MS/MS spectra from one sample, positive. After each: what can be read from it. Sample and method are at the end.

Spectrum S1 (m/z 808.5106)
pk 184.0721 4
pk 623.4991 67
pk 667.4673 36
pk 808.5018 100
PS 38:6, C44H74NO10P, [M+H]+; phosphatidylserine by its class-specific fragments. RT 299 s.

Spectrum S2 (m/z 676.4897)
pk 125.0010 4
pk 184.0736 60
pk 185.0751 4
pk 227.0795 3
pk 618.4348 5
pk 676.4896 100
Lipid: PC 28:1 (C36H70NO8P, [M+H]+). RT 301 s.
Peaks: m/z 125.0010 C2H6O4P+; m/z 184.0736 C5H15NO4P+; m/z 676.4896 C36H71NO8P+ (precursor)

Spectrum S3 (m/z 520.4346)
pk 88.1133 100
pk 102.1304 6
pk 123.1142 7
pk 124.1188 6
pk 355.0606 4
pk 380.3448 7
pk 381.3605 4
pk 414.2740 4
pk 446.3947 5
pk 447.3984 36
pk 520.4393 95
No annotation. RT 311 s.

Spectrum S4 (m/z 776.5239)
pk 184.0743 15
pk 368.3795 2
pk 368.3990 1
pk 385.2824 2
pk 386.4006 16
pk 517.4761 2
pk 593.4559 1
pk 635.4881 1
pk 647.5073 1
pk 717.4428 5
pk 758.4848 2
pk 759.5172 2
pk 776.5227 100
Lipid: PC 36:7 (C44H74NO8P, [M+H]+). RT 311 s.
Peaks: m/z 184.0743 C5H15NO4P+; m/z 386.4006 C24H52NO2+; m/z 647.5073 C43H67O4+; m/z 759.5172 C44H74NO7P+•; m/z 776.5227 C44H75NO8P+ (precursor)

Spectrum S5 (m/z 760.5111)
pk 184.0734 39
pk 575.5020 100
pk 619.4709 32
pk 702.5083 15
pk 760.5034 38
PS 34:2, C40H74NO10P, [M+H]+; phosphatidylserine by its class-specific fragments. Sum composition; the individual chains are not resolved. RT 314 s.
Peaks: m/z 575.5020 C37H67O4+; m/z 619.4709 C34H68O7P+; m/z 702.5083 C38H73NO8P+ (loss of C2H2O2)

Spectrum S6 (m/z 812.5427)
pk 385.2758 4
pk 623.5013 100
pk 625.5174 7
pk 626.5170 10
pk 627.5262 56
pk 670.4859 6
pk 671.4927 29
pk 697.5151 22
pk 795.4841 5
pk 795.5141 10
Lipid: PG 38:6 (C44H75O10P, [M+NH4]+). RT 314 s.
Peaks: m/z 385.2758 C25H37O3+; m/z 671.4927 C41H67O7+; m/z 697.5151 C40H74O7P+; m/z 795.5141 C44H76O10P+ (loss of NH3)

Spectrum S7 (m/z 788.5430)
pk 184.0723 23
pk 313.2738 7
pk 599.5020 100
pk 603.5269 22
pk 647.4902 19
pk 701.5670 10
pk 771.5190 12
Fragments are those of a phosphatidylglycerol (or its isomer BMP). Mass fits PG 36:4, C42H75O10P, as [M+NH4]+. Sum composition; the individual chains are not resolved. RT 321 s.
Peaks: m/z 313.2738 C19H37O3+; m/z 599.5020 C39H67O4+; m/z 647.4902 C39H67O7+; m/z 771.5190 C42H76O10P+ (loss of NH3)

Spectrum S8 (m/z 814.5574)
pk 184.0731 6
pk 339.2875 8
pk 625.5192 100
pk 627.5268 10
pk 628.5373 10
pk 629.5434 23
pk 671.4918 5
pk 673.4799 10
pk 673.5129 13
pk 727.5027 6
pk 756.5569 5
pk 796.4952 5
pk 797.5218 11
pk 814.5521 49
PG 38:5, C44H77O10P, [M+NH4]+; phosphatidylglycerol (or its isomer BMP) by its class-specific fragments. Sum composition; the individual chains are not resolved. RT 327 s.
Peaks: m/z 671.4918 C41H67O7+; m/z 673.4799 C37H70O8P+; m/z 756.5569 C42H79NO8P+ (loss of C2H2O2); m/z 814.5521 C44H81NO10P+ (precursor)

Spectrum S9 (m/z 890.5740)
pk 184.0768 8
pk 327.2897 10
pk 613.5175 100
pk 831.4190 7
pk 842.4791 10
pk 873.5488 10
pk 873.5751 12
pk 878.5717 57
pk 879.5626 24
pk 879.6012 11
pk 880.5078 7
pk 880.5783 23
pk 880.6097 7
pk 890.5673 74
Formula only (level 4): ion C46H85NO13P+; adduct uncertain. RT 330 s.
Peaks: m/z 184.0768 C12H10NO+; m/z 327.2897 C20H39O3+; m/z 613.5175 C40H69O4+; m/z 873.5488 C46H82O13P+ (loss of NH3); m/z 873.5751 C46H84NO12P+•; m/z 890.5673 C46H85NO13P+ (precursor)

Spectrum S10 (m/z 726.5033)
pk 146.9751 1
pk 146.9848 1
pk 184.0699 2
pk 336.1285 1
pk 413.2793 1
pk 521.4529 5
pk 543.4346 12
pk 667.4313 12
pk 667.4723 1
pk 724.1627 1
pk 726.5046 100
Lipid PC 30:1 (C38H74NO8P, [M+Na]+); chains and positions are not fixed. Confidence 0.97. RT 332 s.
Peaks: m/z 146.9848 C4H4O4P+; m/z 413.2793 C21H43NaO4P+; m/z 521.4529 C31H62NaO4+; m/z 667.4313 C35H65NaO8P+ (loss of C3H9N); m/z 726.5046 C38H74NNaO8P+ (precursor)

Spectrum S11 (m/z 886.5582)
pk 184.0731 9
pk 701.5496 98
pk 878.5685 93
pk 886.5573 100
Level 3: PS 44:9 | C50H80NO10P | [M+H]+. Only the total of carbons and double bonds is known. RT 335 s.

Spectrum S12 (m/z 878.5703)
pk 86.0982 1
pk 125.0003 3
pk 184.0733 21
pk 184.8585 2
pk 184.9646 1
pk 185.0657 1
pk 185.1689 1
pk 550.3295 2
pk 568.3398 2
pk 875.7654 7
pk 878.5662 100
[M+H]+ of PC 44:12, C52H80NO8P (rule-based lipid annotation). RT 339 s.
Peaks: m/z 125.0003 C2H6O4P+; m/z 184.0733 C5H15NO4P+; m/z 550.3295 C30H49NO6P+; m/z 878.5662 C52H81NO8P+ (precursor)

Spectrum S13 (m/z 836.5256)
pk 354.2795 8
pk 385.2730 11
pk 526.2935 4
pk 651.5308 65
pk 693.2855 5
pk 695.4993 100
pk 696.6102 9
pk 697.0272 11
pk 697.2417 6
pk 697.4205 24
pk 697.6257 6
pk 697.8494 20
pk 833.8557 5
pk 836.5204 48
phosphatidylethanolamine; PE 44:12; C49H74NO8P; [M+H]+. Only the total of carbons and double bonds is known. RT 341 s.
Peaks: m/z 697.4205 C41H62O7P+; m/z 836.5204 C49H75NO8P+ (precursor)

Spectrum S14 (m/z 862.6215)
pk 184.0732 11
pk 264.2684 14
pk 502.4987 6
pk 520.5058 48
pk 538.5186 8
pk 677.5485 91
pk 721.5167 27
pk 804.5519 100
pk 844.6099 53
Likely formula C46H87NO13 ([M+H]+, ion C46H88NO13+). Likely class: Sphingolipids. Confidence 0.95. RT 350 s.
Peaks: m/z 184.0732 C9H12O4+•; m/z 264.2684 C18H34N+; m/z 502.4987 C34H64NO+; m/z 538.5186 C34H68NO3+; m/z 804.5519 C42H78NO13+ (loss of C4H10)

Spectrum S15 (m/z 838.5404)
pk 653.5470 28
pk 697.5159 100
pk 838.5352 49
Lipid: PE 44:11 (C49H76NO8P, [M+H]+). Sum composition; the individual chains are not resolved. RT 355 s.

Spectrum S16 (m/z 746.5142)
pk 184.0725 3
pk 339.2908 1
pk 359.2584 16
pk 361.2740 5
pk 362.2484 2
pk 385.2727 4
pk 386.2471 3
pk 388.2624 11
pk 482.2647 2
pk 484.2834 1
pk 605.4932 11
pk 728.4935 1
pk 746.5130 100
Composition C43H73NO7P+; not identified further. Likely class: Glycerophospholipids. Confidence 1.00. RT 357 s.
Peaks: m/z 184.0725 C5H15NO4P+; m/z 339.2908 C21H39O3+; m/z 359.2584 C23H35O3+; m/z 361.2740 C23H37O3+; m/z 482.2647 C25H41NO6P+; m/z 484.2834 C25H43NO6P+; m/z 605.4932 C41H65O3+; m/z 746.5130 C43H73NO7P+ (precursor)

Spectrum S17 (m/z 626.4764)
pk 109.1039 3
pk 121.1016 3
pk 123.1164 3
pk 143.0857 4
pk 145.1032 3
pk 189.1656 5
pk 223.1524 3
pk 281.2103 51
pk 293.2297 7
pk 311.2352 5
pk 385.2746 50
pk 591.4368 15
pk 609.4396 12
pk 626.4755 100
Precursor ion composition C39H64NO5+; no structure assigned. RT 361 s.
Peaks: m/z 121.1016 C9H13+; m/z 123.1164 C9H15+; m/z 143.0857 C11H11+; m/z 281.2103 C17H29O3+; m/z 385.2746 C25H37O3+; m/z 626.4755 C39H64NO5+ (precursor)

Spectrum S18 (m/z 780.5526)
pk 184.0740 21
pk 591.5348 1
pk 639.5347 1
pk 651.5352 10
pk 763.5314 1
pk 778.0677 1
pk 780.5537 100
Fragments are those of a phosphatidylcholine. Mass fits PC 36:5, C44H78NO8P, as [M+H]+. RT 362 s.
Peaks: m/z 184.0740 C5H15NO4P+; m/z 591.5348 C38H71O4+; m/z 639.5347 C42H71O4+; m/z 763.5314 C44H76O8P+ (loss of NH3); m/z 780.5537 C44H79NO8P+ (precursor)

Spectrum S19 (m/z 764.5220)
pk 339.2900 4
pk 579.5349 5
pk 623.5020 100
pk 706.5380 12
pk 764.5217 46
Lipid: PE 38:6 (C43H74NO8P, [M+H]+). Only the total of carbons and double bonds is known. RT 364 s.
Peaks: m/z 339.2900 C21H39O3+; m/z 579.5349 C37H71O4+; m/z 764.5217 C43H75NO8P+ (precursor)

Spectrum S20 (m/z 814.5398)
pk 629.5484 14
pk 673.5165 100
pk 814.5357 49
Level 3: PE 42:9 | C47H76NO8P | [M+H]+. RT 365 s.
Peaks: m/z 629.5484 C41H73O4+; m/z 814.5357 C47H77NO8P+ (precursor)

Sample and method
Organism: Mus musculus
Genotype: db/db
Health: diabetic
Enos background: +/+
Material: retina
Data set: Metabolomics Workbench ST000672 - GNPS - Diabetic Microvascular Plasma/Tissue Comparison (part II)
